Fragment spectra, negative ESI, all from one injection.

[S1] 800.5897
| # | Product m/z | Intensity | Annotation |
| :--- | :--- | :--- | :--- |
| 1 | 59.0135 | 84 | C2H3O2- |
| 2 | 71.0137 | 80 | C3H3O2- |
| 3 | 89.0243 | 152 | C3H5O3- |
| 4 | 119.0351 | 83 | C4H7O4- |
| 5 | 574.5204 | 87 | C37H68NO3- |
| 6 | 754.5850 | 999 | C43H80NO9- |
Interpretation: The ion is C44H82NO11-. Confidence 0.98.

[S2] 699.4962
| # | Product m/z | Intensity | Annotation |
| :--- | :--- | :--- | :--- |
| 1 | 78.9589 | 999 | O3P- |
| 2 | 96.9696 | 97 | H2O4P- |
| 3 | 152.9959 | 536 | C3H6O5P- |
| 4 | 279.2329 | 225 | C18H31O2- |
| 5 | 281.2485 | 262 | C18H33O2- |
| 6 | 283.2642 | 448 | C18H35O2- |
| 7 | 415.2254 | 75 | C21H36O6P- |
| 8 | 417.2407 | 168 | C21H38O6P- |
| 9 | 419.2564 | 305 | C21H40O6P- |
| 10 | 437.2671 | 120 | C21H42O7P- |
| 11 | 699.4952 | 288 | C39H72O8P- precursor |
Interpretation: [M-H]- of PA 36:2, C39H73O8P (rule-based lipid annotation).

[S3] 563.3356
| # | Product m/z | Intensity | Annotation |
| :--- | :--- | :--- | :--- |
| 1 | 78.9590 | 999 | O3P- |
| 2 | 152.9959 | 639 | C3H6O5P- |
| 3 | 171.1028 | 426 | C9H15O3- |
| 4 | 255.2332 | 823 | C16H31O2- |
| 5 | 391.2262 | 402 | C19H36O6P- |
| 6 | 563.3348 | 270 | C28H52O9P- precursor |
Interpretation: The ion is C28H52O9P-. Confidence 1.00.

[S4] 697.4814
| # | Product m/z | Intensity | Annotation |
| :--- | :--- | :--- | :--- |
| 1 | 78.9589 | 999 | O3P- |
| 2 | 96.9697 | 91 | H2O4P- |
| 3 | 152.9961 | 557 | C3H6O5P- |
| 4 | 279.2331 | 450 | C18H31O2- |
| 5 | 281.2487 | 496 | C18H33O2- |
| 6 | 415.2259 | 330 | C21H36O6P- |
| 7 | 417.2409 | 278 | C21H38O6P- |
| 8 | 433.2354 | 104 | C21H38O7P- |
| 9 | 435.2516 | 101 | C21H40O7P- |
| 10 | 697.4812 | 266 | C39H70O8P- precursor |
Interpretation: Fragments are those of a phosphatidic acid. Mass fits PA 18:1_18:2, C39H71O8P, as [M-H]-.

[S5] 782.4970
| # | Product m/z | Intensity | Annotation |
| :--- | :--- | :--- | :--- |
| 1 | 78.9589 | 971 | O3P- |
| 2 | 96.9695 | 93 | H2O4P- |
| 3 | 152.9959 | 490 | C3H6O5P- |
| 4 | 255.2330 | 113 | C16H31O2- |
| 5 | 279.2330 | 999 | C18H31O2- |
| 6 | 415.2257 | 485 | C21H36O6P- |
| 7 | 433.2360 | 135 | C21H38O7P- |
| 8 | 695.4659 | 522 | C39H68O8P- |
| 9 | 714.5078 | 183 |  |
| 10 | 782.5049 | 149 | C42H73NO10P- precursor |
Interpretation: Fragments are those of a phosphatidylserine. Mass fits PS 18:2_18:2, C42H74NO10P, as [M-H]-.

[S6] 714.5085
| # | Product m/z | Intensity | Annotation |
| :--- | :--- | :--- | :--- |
| 1 | 255.2331 | 364 | C16H31O2- |
| 2 | 279.2330 | 999 | C18H31O2- |
| 3 | 452.2780 | 48 | C21H43NO7P- |
| 4 | 714.5093 | 887 | C39H73NO8P- precursor |
Interpretation: Ion C39H73NO8P-, likely [M-H]- of C39H74NO8P; structure open. Class: Glycerophospholipids. Confidence 0.98.

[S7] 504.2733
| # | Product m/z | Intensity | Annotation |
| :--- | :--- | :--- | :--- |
| 1 | 78.9590 | 36 | O3P- |
| 2 | 152.9959 | 130 | C3H6O5P- |
| 3 | 208.8696 | 13 |  |
| 4 | 224.0333 | 43 | C6H11NO6P- |
| 5 | 279.2331 | 600 | C18H31O2- |
| 6 | 504.2736 | 999 | C24H43NO8P- precursor |
Interpretation: Ion C24H43NO8P-, likely [M-H]- of C24H44NO8P; structure open. Confidence 0.99.
Candidates for C24H44NO8P [M-H]-, with the chance of each: 0.18 CCCCCC=CCC=CCCCCCCCC(=O)OCC(O)COP(=O)(O)OCCNC=O (in silico) | 0.06 CCCCC=CCC=CCCCCCCCC(=O)NCCOP(=O)(O)OCC(O)COC(C)=O | 0.76 other

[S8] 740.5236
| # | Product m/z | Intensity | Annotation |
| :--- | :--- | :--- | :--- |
| 1 | 78.9589 | 243 | O3P- |
| 2 | 140.0119 | 64 | C2H7NO4P- |
| 3 | 279.2330 | 727 | C18H31O2- |
| 4 | 281.2487 | 999 | C18H33O2- |
| 5 | 476.2786 | 53 | C23H43NO7P- |
| 6 | 478.2941 | 38 |  |
| 7 | 740.5244 | 311 | C41H75NO8P- precursor |
Interpretation: Fragments are those of a phosphatidylethanolamine. Mass fits PE 18:1_18:2, C41H76NO8P, as [M-H]-.

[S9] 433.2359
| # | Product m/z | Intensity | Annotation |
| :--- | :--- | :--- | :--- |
| 1 | 78.9589 | 280 | O3P- |
| 2 | 152.9959 | 999 | C3H6O5P- |
| 3 | 171.0065 | 36 |  |
| 4 | 433.2364 | 827 | C21H38O7P- precursor |
Interpretation: Ion C21H38O7P-, likely [M-H]- of C21H39O7P; structure open. Confidence 1.00.

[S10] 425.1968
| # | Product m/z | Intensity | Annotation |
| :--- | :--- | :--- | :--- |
| 1 | 195.0663 | 115 | C10H11O4- |
| 2 | 259.1342 | 88 | C16H19O3- |
| 3 | 381.2084 | 99 |  |
| 4 | 397.2021 | 187 | C24H29O5- |
| 5 | 407.1867 | 110 | C25H27O5- |
| 6 | 425.1971 | 999 | C25H29O6- precursor |
Interpretation: Ion C25H29O6-, likely [M-H]- of C25H30O6; structure open. Confidence 0.99.
Candidates for C25H30O6 [M-H]-, with the chance of each: 0.07 andilesin D, CC12CC34CCC5C(C)(C)OC(=O)C=CC5(C)C3CC(C)(C1=O)C41COC(=O)C1C2=O | 0.04 Emeridone D, CC12C=C3C(=O)OCC34C(C)(C1=O)C1OC3CC(=O)C(C)(C)C5CCC4(C2)C1(O)C35C | 0.03 chrodrimanin T, CC1OC(=O)c2c(O)cc3c(c2C1O)CC1C(C)(CCC2C(C)(C)C(=O)C=CC12C)O3 | 0.86 other

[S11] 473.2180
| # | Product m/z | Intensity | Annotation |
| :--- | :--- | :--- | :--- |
| 1 | 425.1970 | 999 | C25H29O6- |
| 2 | 426.2004 | 366 |  |
| 3 | 471.2023 | 289 |  |
| 4 | 473.2181 | 909 | C26H33O8- precursor |
Interpretation: The ion is C26H33O8-. Confidence 0.97.

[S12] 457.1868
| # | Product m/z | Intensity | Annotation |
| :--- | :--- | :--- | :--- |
| 1 | 73.0292 | 85 | C3H5O2- |
| 2 | 117.0194 | 700 | C4H5O4- |
| 3 | 269.1907 | 39 | C19H25O- |
| 4 | 313.1810 | 576 | C20H25O3- |
| 5 | 357.1704 | 129 | C21H25O5- |
| 6 | 369.2069 | 152 | C23H29O4- |
| 7 | 411.1816 | 33 | C24H27O6- |
| 8 | 413.1963 | 116 | C24H29O6- |
| 9 | 457.1862 | 999 | C25H29O8- precursor |
Interpretation: The ion is C25H29O8-. Confidence 0.98.
